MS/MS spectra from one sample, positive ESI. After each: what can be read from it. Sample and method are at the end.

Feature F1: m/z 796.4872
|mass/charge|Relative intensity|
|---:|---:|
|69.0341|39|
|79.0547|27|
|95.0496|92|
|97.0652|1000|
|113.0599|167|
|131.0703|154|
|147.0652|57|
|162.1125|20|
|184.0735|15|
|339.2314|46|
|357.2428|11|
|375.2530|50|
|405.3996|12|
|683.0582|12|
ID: C42H70NO13+; most likely C42H66O13 as [M+NH4]+. No structure assigned. Class: Steroids and steroid derivatives. (p = 0.93). Retention time: 15.4 min.
Fragment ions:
  95.0496 = C6H7O+
  97.0652 = C6H9O+
  113.0599 = C6H9O2+
  131.0703 = C6H11O3+
  147.0652 = C6H11O4+
  339.2314 = C23H31O2+
  375.2530 = C23H35O4+

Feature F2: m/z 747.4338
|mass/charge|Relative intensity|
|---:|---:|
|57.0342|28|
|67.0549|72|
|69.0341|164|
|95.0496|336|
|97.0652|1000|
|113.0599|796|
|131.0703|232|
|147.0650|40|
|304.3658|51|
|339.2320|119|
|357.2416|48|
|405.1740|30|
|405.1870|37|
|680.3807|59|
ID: The ion is C41H63O12+. (p = 0.96). Retention time: 15.4 min.
Fragment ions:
  67.0549 = C5H7+
  69.0341 = C4H5O+
  95.0496 = C6H7O+
  97.0652 = C6H9O+
  113.0599 = C6H9O2+
  131.0703 = C6H11O3+
  147.0650 = C6H11O4+
  339.2320 = C23H31O2+
  357.2416 = C23H33O3+
Chance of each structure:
  digitoxin, CC1OC(OC2C(O)CC(OC3C(O)CC(OC4CCC5(C)C(CCC6C5CCC5(C)C(C7=CC(=O)OC7)CCC65O)C4)OC3C)OC2C)CC(O)C1O as [M+H-H2O]+ 0.30
  CC1OC(OC2C(O)CC(OC3C(O)CC(OC4CCC5(C)C(CCC6=C7CCC(C8=CC(=O)OC8)C7(C)CCC65)C4)OC3C)OC2C)CC(O)C1O as [M+H]+ (in silico) 0.07
  CC1OC(OC2C(O)CC(OC3C(O)CC(OC4CCC5(C)C(CCC6C5CCC5(C)C(C7=CCOC7=O)CCC65O)C4)OC3C)OC2C)CC(O)C1O as [M+H-H2O]+ 0.05
  Dihydrodigoxin, CC1OC(OC2C(O)CC(OC3C(O)CC(OC4CCC5(C)C(CCC6C5CC(O)C5(C)C(C7COC(=O)C7)CCC65O)C4)OC3C)OC2C)CC(O)C1O as [M+H-2H2O]+ 0.04
  other 0.54

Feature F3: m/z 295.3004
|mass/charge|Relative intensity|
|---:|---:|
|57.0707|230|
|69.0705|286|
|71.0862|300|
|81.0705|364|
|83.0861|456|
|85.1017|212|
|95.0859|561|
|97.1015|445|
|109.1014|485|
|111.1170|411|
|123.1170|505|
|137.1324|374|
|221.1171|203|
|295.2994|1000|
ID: The ion is C20H39O+. (p = 0.99). Retention time: 15.3 min.
Fragment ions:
  57.0707 = C4H9+
  69.0705 = C5H9+
  71.0862 = C5H11+
  81.0705 = C6H9+
  83.0861 = C6H11+
  85.1017 = C6H13+
  95.0859 = C7H11+
  97.1015 = C7H13+ (C13H26O lost)
  109.1014 = C8H13+ (C12H26O lost)
  111.1170 = C8H15+ (C12H24O lost)
  123.1170 = C9H15+ (C11H24O lost)
  137.1324 = C10H17+ (C10H22O lost)
  295.2994 = precursor

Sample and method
Source: Euploea core
MS platform: Q Exactive
Study design: Untargeted metabolomics of a gut segment (midgut, MG1) from the butterfly Euploea core.
Data set: Euploeacore ECMG1gutsegment untargeted mzxml
Accession: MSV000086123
